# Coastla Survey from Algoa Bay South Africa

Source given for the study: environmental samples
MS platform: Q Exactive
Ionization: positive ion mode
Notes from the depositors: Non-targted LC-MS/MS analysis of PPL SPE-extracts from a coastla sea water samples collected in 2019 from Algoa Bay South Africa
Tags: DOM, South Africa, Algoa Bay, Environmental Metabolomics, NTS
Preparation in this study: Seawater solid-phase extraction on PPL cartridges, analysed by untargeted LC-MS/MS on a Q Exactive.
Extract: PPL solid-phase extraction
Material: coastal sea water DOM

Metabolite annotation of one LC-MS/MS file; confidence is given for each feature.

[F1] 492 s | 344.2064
strong (>30%): 179.107 [C11H15O2+] 133.101 [C10H13+] 131.070 [C6H11O3+] 105.070 [C8H9+]
medium (5-30%): 327.177 309.205 309.167 295.153 [C16H23O5+] 291.194 277.143 [C16H21O4+] 249.149 [C15H21O3+] 231.138 [C15H19O2+] 219.138 [C14H19O2+] 161.096 [C11H13O+] 151.112 [C10H15O+] 149.081 [C6H13O4+] 135.117 [C10H15+] 121.101 [C9H13+] 109.101 [C8H13+] 107.086 [C8H11+] 103.039 [C4H7O3+] 99.044 [C5H7O2+] 93.070 [C7H9+] 91.055 [C7H7+] 91.039 [C3H7O3+] 81.070 [C6H9+]
weak (<5%): 263.164 [C16H23O3+] 113.060 [C6H9O2+]
Interpretation: Ion C17H30NO6+, likely [M+NH4]+ of C17H26O6; structure open.

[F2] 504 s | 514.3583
strong (>30%): 145.086 [C7H13O3+] 131.070 [C6H11O3+] 117.091 [C6H13O2+]
medium (5-30%): 233.174 [C12H25O4+] 189.112 [C9H17O4+] 175.133 [C9H19O3+] 117.055 [C5H9O3+] 115.076 [C6H11O2+] 87.045 [C4H7O2+]
weak (<5%): 447.343 247.152 219.158 203.128 175.097 161.117 161.081 157.122 149.081 121.101 107.086 103.076 [C5H11O2+] 103.039 101.097 101.060 99.081 97.065 95.086 81.070
Interpretation: Ion C24H52NO10+, likely [M+NH4]+ of C24H48O10; structure open.
Possible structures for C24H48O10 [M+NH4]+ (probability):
  13% CC(O)COC(C)COC(C)COC(C)COC(C)COC(C)COC(C)COC(C)C(=O)O (in silico)
  10% CC(O)COC(C)COC(C)COC(C)COC(C)COC(C)COC(C)COCCC(=O)O
  4% CC(O)COC(C)COC(C)COC(C)C(=O)OC(C)COC(C)COC(C)COC(C)CO
  73% other

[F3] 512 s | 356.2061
strong (>30%): 321.170 [C18H25O5+] 265.143 [C15H21O4+] 117.055 [C5H9O3+]
medium (5-30%): 321.206 205.122 [C13H17O2+] 177.054 [C10H9O3+] 175.112 [C12H15O+] 149.096 [C10H13O+] 83.086 [C6H11+]
weak (<5%): 303.195 293.175 275.200 261.149 [C16H21O3+] 255.086 243.138 237.112 237.075 233.153 209.081 [C11H13O4+] 157.122 151.075 [C9H11O2+] 147.044 139.112 [C9H15O+] 135.080 133.065 129.091 121.065 [C8H9O+] 97.102 [C7H13+]
Interpretation: Ion C18H30NO6+, likely [M+NH4]+ of C18H26O6; structure open.

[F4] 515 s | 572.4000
strong (>30%): 131.070 [C6H11O3+]
medium (5-30%): 175.133 [C9H19O3+] 117.091 [C6H13O2+] 117.055 [C5H9O3+] 103.076 [C5H11O2+]
weak (<5%): 251.185 247.154 233.174 219.159 189.112 [C9H17O4+] 115.076 101.096 99.081 85.065
Interpretation: Ion C27H58NO11+, likely [M+NH4]+ of C27H54O11; structure open. Likely class: Organooxygen compounds.
Possible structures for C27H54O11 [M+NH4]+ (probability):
  21% CC(O)COC(C)COC(C)COC(C)COC(C)COC(C)COC(C)COC(C)COC(C)C(=O)O (in silico)
  6% CC(O)COC(C)COC(C)COC(C)C(=O)OC(C)COC(C)COC(C)COC(C)COC(C)CO
  4% CC(O)COC(C)COC(C)COC(C)COC(C)COC(C)COC(C)COC(C)COCCC(=O)O
  69% other

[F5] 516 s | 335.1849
strong (>30%): 335.184 [C19H27O5+ (precursor)] 317.211 317.174 [C19H25O4+] 303.159 [C18H23O4+] 289.180 [C18H25O3+] 257.154 [C17H21O2+] 229.158 [C16H21O+]
medium (5-30%): 299.200 285.149 [C18H21O3+] 275.164 [C17H23O3+] 271.169 [C18H23O2+] 243.138 [C16H19O2+] 233.117 [C14H17O3+] 223.060 [C11H11O5+] 215.107 [C14H15O2+] 177.054 [C10H9O3+] 157.101 [C12H13+] 145.101 [C11H13+] 135.080 [C9H11O+] 133.101 [C10H13+] 123.081 [C8H11O+] 121.101 [C9H13+] 121.029 [C7H5O2+] 119.086 [C9H11+] 109.101 [C8H13+] 107.086 [C8H11+] 95.086 [C7H11+] 81.070 [C6H9+]
Interpretation: Composition C19H27O5+; not identified further.

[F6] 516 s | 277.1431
strong (>30%): 277.143 [C16H21O4+ (precursor)] 193.049 [C10H9O4+]
medium (5-30%): 259.169 259.133 [C16H19O3+] 245.118 [C15H17O3+] 217.122 [C14H17O2+] 199.112 [C14H15O+] 171.117 [C13H15+]
weak (<5%): 231.138 [C15H19O2+] 227.107 217.158 213.127 203.106 [C13H15O2+] 199.148 189.127 175.112 [C12H15O+] 173.096 161.060 159.117 157.101 [C12H13+] 147.117 147.080 145.101 143.085 133.101 119.086 105.070 95.086
Interpretation: Composition C16H21O4+; not identified further.

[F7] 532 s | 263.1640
strong (>30%): 263.164 [C16H23O3+ (precursor)] 245.154 [C16H21O2+] 245.118 217.158 [C15H21O+] 203.143 [C14H19O+] 203.107 [C13H15O2+] 185.132 [C14H17+] 185.096 [C13H13O+] 157.101 [C12H13+] 119.086 [C9H11+]
medium (5-30%): 231.138 [C15H19O2+] 231.102 217.123 [C14H17O2+] 199.148 [C15H19+] 189.127 [C13H17O+] 189.091 [C12H13O2+] 175.148 [C13H19+] 175.112 [C12H15O+] 171.117 [C13H15+] 161.096 [C11H13O+] 159.117 [C12H15+] 145.101 [C11H13+] 143.085 [C11H11+] 133.101 [C10H13+] 107.086 [C8H11+] 105.070 [C8H9+] 95.086 [C7H11+] 93.070 [C7H9+]
Interpretation: Level 3: related to the [M+H]+ ion of parthenolide, C=C1C(=O)OC2C1CCC(C)=CCCC1(C)OC21, with +CH2 (+14.0157 Da). Formula C16H22O3, [M+H]+. Treat the relationship as a lead only.

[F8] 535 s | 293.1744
strong (>30%): 293.174 [C17H25O4+ (precursor)] 275.165 [C17H23O3+] 275.129 261.149 257.154 [C17H21O2+] 247.169 [C16H23O2+] 243.138 233.153 [C15H21O2+] 229.159 [C16H21O+] 219.101 [C13H15O3+] 215.143 [C15H19O+] 215.107 [C14H15O2+] 201.127 [C14H17O+] 187.148 [C14H19+] 187.112 [C13H15O+] 173.132 173.096 [C12H13O+] 159.117 [C12H15+] 145.101 [C11H13+] 141.127 133.101 [C10H13+] 123.117 121.101 [C9H13+] 119.086 [C9H11+] 109.102 [C8H13+] 107.086 [C8H11+] 95.086 [C7H11+] 81.070 [C6H9+]
Interpretation: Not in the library, but it fragments like parthenolide (C=C1C(=O)OC2C1CCC(C)=CCCC1(C)OC21) offset by +44.0262 = +C2H4O. Formula C17H24O4, [M+H]+. The scaffold is a hypothesis.

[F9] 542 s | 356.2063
strong (>30%): 321.169 [C18H25O5+] 117.055 [C5H9O3+]
medium (5-30%): 279.159 [C16H23O4+] 265.143 [C15H21O4+] 261.148 [C16H21O3+] 237.076 219.138 [C14H19O2+] 205.122 [C13H17O2+] 177.055 [C10H9O3+] 129.091 [C7H13O2+] 111.081 [C7H11O+] 83.086 [C6H11+]
weak (<5%): 307.154 255.086 237.111 231.138 211.096 189.127 187.111 163.112 151.075 149.096 147.080 147.044 [C9H7O2+] 135.080 133.065 121.065 [C8H9O+] 107.049
Interpretation: Ion C18H30NO6+, likely [M+NH4]+ of C18H26O6; structure open.

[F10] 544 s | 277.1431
strong (>30%): 277.143 [C16H21O4+ (precursor)] 259.133 [C16H19O3+] 231.138 [C15H19O2+] 217.122 [C14H17O2+] 199.112 [C14H15O+] 193.086 [C11H13O3+] 193.049 [C10H9O4+] 171.117 [C13H15+] 165.055 [C9H9O3+] 133.065 [C9H9O+] 105.070 [C8H9+]
medium (5-30%): 259.169 245.154 245.117 [C15H17O3+] 231.174 227.107 [C15H15O2+] 217.157 203.106 [C13H15O2+] 189.127 [C13H17O+] 179.070 [C10H11O3+] 175.112 [C12H15O+] 173.096 [C12H13O+] 161.096 [C11H13O+] 161.060 [C10H9O2+] 157.101 [C12H13+] 145.101 [C11H13+] 143.085 [C11H11+] 107.086 [C8H11+]
Interpretation: Composition C16H21O4+; not identified further.

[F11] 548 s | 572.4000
strong (>30%): 145.086 [C7H13O3+] 131.070 [C6H11O3+] 117.091 [C6H13O2+]
medium (5-30%): 233.175 [C12H25O4+] 189.112 [C9H17O4+] 175.133 [C9H19O3+] 117.055 [C5H9O3+] 115.076 [C6H11O2+] 87.045 [C4H7O2+]
weak (<5%): 447.345 291.216 247.153 219.158 203.127 161.117 161.081 157.122 149.081 143.107 125.096 103.076 103.039 101.096 101.060 99.081 97.065 85.065 81.071
Interpretation: Ion C27H58NO11+, likely [M+NH4]+ of C27H54O11; structure open.

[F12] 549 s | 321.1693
strong (>30%): 321.171 [C18H25O5+ (precursor)] 177.055 [C10H9O3+] 117.055 [C5H9O3+]
medium (5-30%): 303.198 303.161 285.187 261.150 243.140 219.138 [C14H19O2+] 205.122 [C13H17O2+] 187.112 [C13H15O+] 177.090 [C11H13O2+] 159.117 [C12H15+] 149.096 [C10H13O+] 147.080 [C10H11O+] 145.101 [C11H13+] 135.080 [C9H11O+] 133.065 [C9H9O+] 121.101 [C9H13+] 121.065 [C8H9O+] 119.086 [C9H11+] 109.101 [C8H13+] 107.086 [C8H11+] 107.049 [C7H7O+] 105.070 [C8H9+] 95.086 [C7H11+] 93.070 [C7H9+] 81.070 [C6H9+]
Interpretation: Composition C18H25O5+; not identified further.

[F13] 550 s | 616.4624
strong (>30%): 175.133 [C9H19O3+] 117.091 [C6H13O2+]
medium (5-30%): 233.174 [C12H25O4+] 145.086 [C7H13O3+] 131.070 [C6H11O3+] 117.055 [C5H9O3+] 115.076 [C6H11O2+] 101.096 [C6H13O+] 99.081 [C6H11O+]
weak (<5%): 599.437 349.257 309.227 291.216 [C15H31O5+] 251.185 173.117 159.138 158.118 157.122 97.065 [C6H9O+] 87.045 81.070
Interpretation: PPG (10), CC(O)COC(C)COC(C)COC(C)COC(C)COC(C)COC(C)COC(C)COC(C)COC(C)CO or a close isomer (C30H62O11, [M+NH4]+). Likely class: Organooxygen compounds.
Possible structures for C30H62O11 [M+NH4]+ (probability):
  48% PPG (10), CC(O)COC(C)COC(C)COC(C)COC(C)COC(C)COC(C)COC(C)COC(C)COC(C)CO
  10% CC(O)COC(C)COC(C)COC(C)COC(C)COCC(C)OCC(C)OCC(C)OCC(C)OCC(C)O
  42% other

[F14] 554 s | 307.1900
strong (>30%): 117.055 [C5H9O3+]
medium (5-30%): 307.189 [C18H27O4+ (precursor)] 289.179 247.169 [C16H23O2+] 191.106 [C12H15O2+] 177.091 [C11H13O2+] 163.075 [C10H11O2+] 147.080 [C10H11O+] 133.065 [C9H9O+] 119.086 [C9H11+]
weak (<5%): 275.163 271.169 261.184 237.111 229.158 215.143 173.153 173.096 145.101 135.080 121.065 [C8H9O+] 119.049 [C8H7O+] 109.102 107.086 105.070 [C8H9+] 97.102 [C7H13+] 95.086 81.070
Interpretation: Composition C18H27O4+; not identified further.

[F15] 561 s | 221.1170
strong (>30%): 221.117 [C13H17O3+ (precursor)] 179.070 [C10H11O3+] 161.096 [C11H13O+] 133.101 [C10H13+]
medium (5-30%): 203.179 203.143 193.086 [C11H13O3+] 189.127 189.091 [C12H13O2+] 175.148 175.112 [C12H15O+] 161.132 149.096 [C10H13O+] 147.117 [C11H15+] 147.080 [C10H11O+] 143.086 [C11H11+] 133.065 [C9H9O+] 121.101 [C9H13+] 121.065 [C8H9O+] 119.086 [C9H11+] 119.049 [C8H7O+] 107.086 [C8H11+] 107.049 [C7H7O+] 105.070 [C8H9+] 95.086 [C7H11+] 93.070 [C7H9+] 91.055 [C7H7+] 81.071 [C6H9+]
Interpretation: Composition C13H17O3+; not identified further.

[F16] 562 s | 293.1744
strong (>30%): 293.174 [C17H25O4+ (precursor)] 275.164 [C17H23O3+] 261.148 [C16H21O3+] 233.154 [C15H21O2+] 141.127 [C9H17O+] 117.055 [C5H9O3+]
medium (5-30%): 261.112 247.169 [C16H23O2+] 243.138 [C16H19O2+] 219.138 [C14H19O2+] 215.143 [C15H19O+] 201.127 [C14H17O+] 187.148 [C14H19+] 187.112 [C13H15O+] 173.133 [C13H17+] 173.096 [C12H13O+] 159.117 [C12H15+] 159.081 [C11H11O+] 147.080 [C10H11O+] 145.101 [C11H13+] 123.117 [C9H15+] 121.101 [C9H13+] 121.065 [C8H9O+] 119.086 [C9H11+] 109.102 [C8H13+] 107.086 [C8H11+] 95.086 [C7H11+] 81.070 [C6H9+]
Interpretation: Composition C17H25O4+; not identified further.

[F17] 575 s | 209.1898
strong (>30%): 209.190 [C14H25O+ (precursor)] 153.127 [C10H17O+] 135.117 [C10H15+] 125.096 [C8H13O+] 95.086 [C7H11+]
medium (5-30%): 191.179 [C14H23+] 167.143 [C11H19O+] 163.148 [C12H19+] 149.132 [C11H17+] 139.112 [C9H15O+] 123.117 [C9H15+] 121.101 [C9H13+] 111.081 [C7H11O+] 109.101 [C8H13+] 107.086 [C8H11+] 97.065 [C6H9O+] 93.070 [C7H9+] 85.102 [C6H13+] 83.086 [C6H11+] 81.070 [C6H9+]
weak (<5%): 191.143 151.148 [C11H19+] 149.096 111.117 105.070 97.102 [C7H13+] 85.065 [C5H9O+] 83.050 [C5H7O+]
Interpretation: Composition C14H25O+; not identified further.
Possible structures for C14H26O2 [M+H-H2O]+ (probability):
  30% 2,4,7,9-Tetramethyl-5-decyne-4,7-diol, CC(C)CC(C)(O)C#CC(C)(O)CC(C)C
  70% other

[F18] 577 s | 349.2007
strong (>30%): 349.202 [C20H29O5+ (precursor)] 289.180 [C18H25O3+] 237.076 [C12H13O5+] 177.055 [C10H9O3+] 117.055 [C5H9O3+] 97.102 [C7H13+]
medium (5-30%): 331.228 331.191 [C20H27O4+] 317.175 [C19H25O4+] 285.186 [C19H25O2+] 271.170 [C18H23O2+] 215.143 [C15H19O+] 159.117 [C12H15+] 147.117 [C11H15+] 147.044 [C9H7O2+] 145.101 [C11H13+] 135.080 [C9H11O+] 133.101 [C10H13+] 121.101 [C9H13+] 121.029 [C7H5O2+] 119.086 [C9H11+] 109.101 [C8H13+] 107.086 [C8H11+] 105.070 [C8H9+] 95.086 [C7H11+] 93.070 [C7H9+] 83.086 [C6H11+] 81.070 [C6H9+]
Interpretation: Composition C20H29O5+; not identified further.

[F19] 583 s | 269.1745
strong (>30%): 195.138 [C12H19O2+]
medium (5-30%): 269.175 [C15H25O4+ (precursor)] 237.148 [C14H21O3+] 193.159 [C13H21O+] 191.143 [C13H19O+] 167.143 [C11H19O+] 151.148 [C11H19+] 149.132 [C11H17+] 139.075 [C8H11O2+] 137.096 [C9H13O+] 135.080 [C9H11O+] 125.096 [C8H13O+] 109.101 [C8H13+] 107.086 [C8H11+] 95.086 [C7H11+]
weak (<5%): 223.169 219.138 [C14H19O2+] 209.154 177.127 175.148 [C13H19+] 173.132 [C13H17+] 163.148 [C12H19+] 153.091 135.117 [C10H15+] 123.117 121.101 111.081 [C7H11O+] 81.070
Interpretation: Composition C15H25O4+; not identified further.

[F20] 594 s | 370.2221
strong (>30%): 321.169 [C18H25O5+] 143.107 [C8H15O2+] 117.055 [C5H9O3+] 83.086 [C6H11+]
medium (5-30%): 261.148 [C16H21O3+] 251.127 [C14H19O4+] 237.112 [C13H17O4+] 177.054 [C10H9O3+] 111.081 [C7H11O+]
weak (<5%): 335.221 279.159 275.200 265.143 [C15H21O4+] 237.076 211.096 [C11H15O4+] 205.122 191.106 177.091 171.138 [C10H19O2+] 151.075 147.080 147.044 143.143 139.112 135.080 133.065 125.133 121.065
Interpretation: Ion C19H32NO6+, likely [M+NH4]+ of C19H28O6; structure open.
